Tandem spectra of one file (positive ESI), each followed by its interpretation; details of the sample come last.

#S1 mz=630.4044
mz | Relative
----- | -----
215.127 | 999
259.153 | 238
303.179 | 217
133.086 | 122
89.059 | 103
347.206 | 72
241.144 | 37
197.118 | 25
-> Fragments: 259.153 C13H23O5+, 215.127 C11H19O4+. C29H60NO13+; most likely C29H56O13 as [M+NH4]+. No structure assigned. It comes off at 6.0 min.

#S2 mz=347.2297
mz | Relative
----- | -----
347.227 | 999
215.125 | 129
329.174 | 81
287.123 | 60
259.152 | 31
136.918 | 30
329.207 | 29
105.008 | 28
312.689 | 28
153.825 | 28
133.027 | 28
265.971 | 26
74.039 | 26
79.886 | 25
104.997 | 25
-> Not annotated. It comes off at 6.1 min.

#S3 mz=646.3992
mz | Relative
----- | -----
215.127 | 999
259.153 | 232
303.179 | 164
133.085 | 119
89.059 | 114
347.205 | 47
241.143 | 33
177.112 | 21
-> Assigned ions: 259.153 C13H23O5+, 215.127 C11H19O4+. C29H60NO14+; most likely C29H56O14 as [M+NH4]+. No structure assigned. It comes off at 6.1 min.
Possible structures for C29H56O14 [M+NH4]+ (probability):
  O=C(O)CCCCCCCC(=O)OCCOCCOCCOCCOCCOCCOCCOCCOCCOCCO (in silico) (16%)
  none of these (84%)

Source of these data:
Source given for the study: environmental samples
Acquired on: LTQ Orbitrap Elite
Study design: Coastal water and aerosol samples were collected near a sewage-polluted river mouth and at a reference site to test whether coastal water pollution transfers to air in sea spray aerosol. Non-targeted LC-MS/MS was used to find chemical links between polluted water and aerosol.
Material: sea spray aerosol on filter
Project: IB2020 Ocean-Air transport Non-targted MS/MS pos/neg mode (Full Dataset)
